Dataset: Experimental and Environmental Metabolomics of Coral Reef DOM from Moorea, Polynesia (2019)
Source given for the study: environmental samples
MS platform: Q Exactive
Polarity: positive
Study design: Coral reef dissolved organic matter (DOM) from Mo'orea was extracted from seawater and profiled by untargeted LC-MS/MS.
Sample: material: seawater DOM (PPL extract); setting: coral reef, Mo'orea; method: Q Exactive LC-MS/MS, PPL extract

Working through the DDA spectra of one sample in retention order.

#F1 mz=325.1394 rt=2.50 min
81.0337[432] (C5H5O+);
124.0760[829] (C7H10NO+);
138.0914[458] (C8H12NO+);
140.0707[973] (C7H10NO2+);
173.0964[578] (C12H13O+);
201.0909[522] (C13H13O2+);
218.1182[659] (C13H16NO2+);
219.1029[441];
220.0971[522] (C12H14NO3+);
234.1137[435] (C13H16NO3+ (C2H5NO3 lost));
244.0970[485] (C14H14NO3+ (CH7NO3 lost));
246.1127[424] (C14H16NO3+ (CH5NO3 lost));
247.1067[435];
261.1226[1008];
262.1071[1021] (C14H16NO4+ (CH5NO2 lost));
263.1396[592] (C14H19N2O3+ (CH2O3 lost));
265.1177[762] (C13H17N2O4+ (C2H4O2 lost));
279.1342[1505] (C14H19N2O4+ (CH2O2 lost));
280.1169[839];
281.1490[505] (C14H21N2O4+ (CO2 lost));
289.1168[1547];
290.1034[886] (C15H16NO5+ (H2O + NH3 lost));
293.1138[468] (C14H17N2O5+ (CH4O lost));
307.0931[809];
307.1293[5088] (C15H19N2O5+ (H2O lost));
307.1665[757];
308.1114[2200];
325.1408[10000] (C15H21N2O6+ (precursor))
Assignment: Composition C15H21N2O6+; not identified further. (p = 0.99)

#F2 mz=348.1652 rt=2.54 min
85.0286[1872] (C4H5O2+);
95.0492[1917] (C6H7O+);
98.0602[1555];
99.0442[1625] (C5H7O2+);
99.0806[2071] (C6H11O+);
111.0442[1589] (C6H7O2+);
130.0865[1596];
179.0704[2113] (C10H11O3+);
205.0858[1510] (C12H13O3+);
207.0654[4077];
221.0812[2392] (C12H13O4+);
225.0759[1818];
231.1012[1703] (C14H15O3+);
239.0915[1739] (C12H15O5+);
249.0770[2970];
249.1133[2132] (C14H17O4+ (CH9NO4 lost));
267.0876[4590];
267.1237[1754] (C14H19O5+ (CH7NO3 lost));
277.0722[1511];
277.1083[2736] (C15H17O5+ (H9NO3 lost));
285.0977[2706] (C13H17O7+ (C2H9NO lost));
295.0825[3774];
295.1190[4555];
313.0928[4707];
313.1294[3616] (C15H21O7+ (H2O + NH3 lost));
316.1393[10000] (C14H22NO7+ (CH4O lost));
330.1395[2736];
331.1363[1689]
Assignment: Composition C15H26NO8+; not identified further. (p = 0.94)

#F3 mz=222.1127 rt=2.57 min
91.0543[292] (C7H7+);
122.0966[125];
147.0681[636] (C9H9NO+•);
148.0757[248] (C9H10NO+ (C3H6O2 lost));
150.0914[127];
161.0839[409];
162.0911[190];
164.1436[178];
176.1072[3628] (C11H14NO+ (CH2O2 lost));
178.0862[444] (C10H12NO2+ (C2H4O lost));
178.1222[123];
190.0867[131];
194.0811[235];
194.1177[190];
204.0661[235];
204.1022[6050] (C12H14NO2+ (H2O lost));
204.1357[498];
222.1131[10000] (C12H16NO3+ (precursor))
Assignment: Ion C12H16NO3+, likely [M+H]+ of C12H15NO3; structure open. (p = 0.91)

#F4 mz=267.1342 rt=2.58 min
93.0701[188];
95.0493[184];
99.0441[246] (C5H7O2+);
103.0391[338] (C4H7O3+);
109.0650[201];
119.0857[198];
124.0759[205];
133.1012[189];
147.0806[228] (C10H11O+);
151.0616[316];
161.0961[273] (C11H13O+);
189.0894[194];
199.1161[350];
203.1199[582];
204.1020[330] (C12H14NO2+ (CH5NO2 lost));
206.1181[182];
207.1140[178];
208.0965[211];
221.1301[789];
222.1127[352] (C12H16NO3+ (CH3NO lost));
231.1139[1628] (C13H15N2O2+ (2 H2O lost));
232.0970[244] (C13H14NO3+ (H2O + NH3 lost));
235.1081[232] (C12H15N2O3+ (CH4O lost));
249.0908[423];
249.1240[5312] (C13H17N2O3+ (H2O lost));
249.1608[406];
250.1073[809] (C13H16NO4+ (NH3 lost));
267.1346[10000] (C13H19N2O4+ (precursor))
Assignment: Composition C13H19N2O4+; not identified further. (p = 0.95)

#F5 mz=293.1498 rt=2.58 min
85.0286[150] (C4H5O2+);
93.0700[181] (C7H9+);
95.0493[224] (C6H7O+);
99.0442[174] (C5H7O2+);
109.0649[182] (C7H9O+);
122.0602[186] (C7H8NO+);
123.0802[179] (C8H11O+);
124.0758[155] (C7H10NO+);
125.0600[150] (C7H9O2+);
136.0759[183] (C8H10NO+);
151.0759[228] (C9H11O2+);
159.0806[144] (C11H11O+);
169.0866[322] (C9H13O3+);
181.0861[424] (C10H13O3+);
231.1152[218];
231.1498[192] (C14H19N2O+ (CH2O3 lost));
247.1075[266] (C13H15N2O3+ (C2H6O lost));
247.1444[461] (C14H19N2O2+ (CH2O2 lost));
248.0915[166] (C13H14NO4+ (C2H7N lost));
249.1594[168] (C14H21N2O2+ (CO2 lost));
257.1284[212] (C15H17N2O2+ (2 H2O lost));
261.1242[180] (C14H17N2O3+ (CH4O lost));
275.1037[551];
275.1396[1893] (C15H19N2O3+ (H2O lost));
276.0875[154];
276.1251[231];
276.2323[419];
293.1512[10000] (C15H21N2O4+ (precursor))
Assignment: Ion C15H21N2O4+, likely [M+H]+ of C15H20N2O4; structure open. (p = 0.76)

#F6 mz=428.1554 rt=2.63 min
111.0443[1470] (C6H7O2+);
114.0915[7690];
227.1062[1326] (C15H15O2+);
239.1073[1454] (C16H15O2+);
243.1018[1342] (C15H15O3+);
255.1025[1506] (C16H15O3+);
257.1174[1547] (C16H17O3+);
259.0975[1365] (C15H15O4+);
273.1130[1409] (C16H17O4+);
283.0971[1885] (C17H15O4+);
285.1126[1858] (C17H17O4+);
301.1078[2974] (C17H17O5+);
311.0916[1627] (C18H15O5+);
319.1189[1627] (C17H19O6+);
329.1025[4382] (C18H17O6+ (CH9NO4 lost));
329.1393[2054];
347.1134[5645] (C18H19O7+ (CH7NO3 lost));
347.1503[1436];
357.0976[2493] (C19H17O7+ (H9NO3 lost));
357.1343[1696];
365.1245[3376] (C18H21O8+ (CH5NO2 lost));
375.1083[5933] (C19H19O8+ (2 H2O + NH3 lost));
375.1458[2588];
393.1183[10000] (C19H21O9+ (H2O + NH3 lost));
396.1764[1487];
410.1463[1526];
411.1306[5664];
428.1571[2389] (C19H26NO10+ (precursor))
Assignment: Composition C19H26NO10+; not identified further. (p = 0.99)

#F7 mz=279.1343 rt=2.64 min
81.0702[181] (C6H9+);
85.0649[336] (C5H9O+);
93.0700[290] (C7H9+);
95.0493[194] (C6H7O+);
107.0856[194] (C8H11+);
109.0651[179] (C7H9O+);
124.0758[175] (C7H10NO+);
129.0911[253] (C7H13O2+);
135.0808[175] (C9H11O+);
145.1010[184] (C11H13+);
147.0918[222] (C9H11N2+);
159.0800[165] (C11H11O+);
171.1017[220] (C9H15O3+);
173.0957[232] (C12H13O+);
216.1024[320] (C13H14NO2+ (CH5NO2 lost));
217.1347[232] (C13H17N2O+ (CH2O3 lost));
218.1189[181];
219.1165[212];
233.1311[512];
234.1124[318] (C13H16NO3+ (CH3NO lost));
235.1443[324] (C13H19N2O2+ (CO2 lost));
243.1132[313] (C14H15N2O2+ (2 H2O lost));
247.1085[406] (C13H15N2O3+ (CH4O lost));
261.0883[251];
261.1238[2174] (C14H17N2O3+ (H2O lost));
261.1600[410];
262.1071[493] (C14H16NO4+ (NH3 lost));
279.1355[10000] (C14H19N2O4+ (precursor))
Assignment: Best ion formula, uncertain: C14H19N2O4+. (p = 0.79)

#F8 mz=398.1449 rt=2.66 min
83.0494[1680] (C5H7O+);
87.0441[1656] (C4H7O2+);
97.0286[2223] (C5H5O2+);
111.0442[2168] (C6H7O2+);
113.0599[2262] (C6H9O2+);
114.0915[9390];
227.1079[1781];
229.0866[1741] (C14H13O3+);
271.0961[2465] (C16H15O4+);
273.1125[1801] (C16H17O4+);
289.1077[1858] (C16H17O5+);
299.0910[2964] (C17H15O5+ (CH9NO4 lost));
299.1276[2815];
316.1186[1786] (C17H18NO5+ (CH6O4 lost));
317.1017[5605] (C17H17O6+ (CH7NO3 lost));
317.1380[2561];
327.1228[2295];
334.1296[2407] (C17H20NO6+ (CH2O2 + H2O lost));
335.1146[4202];
345.0972[5908] (C18H17O7+ (2 H2O + NH3 lost));
345.1339[4045];
362.1235[3352] (C18H20NO7+ (2 H2O lost));
363.1086[9917] (C18H19O8+ (H2O + NH3 lost));
363.1455[4197];
380.1325[5532];
380.1716[2074];
381.1182[10000] (C18H21O9+ (NH3 lost));
398.1421[4075] (C18H24NO9+ (precursor))
Assignment: Composition C18H24NO9+; not identified further. (p = 0.99)
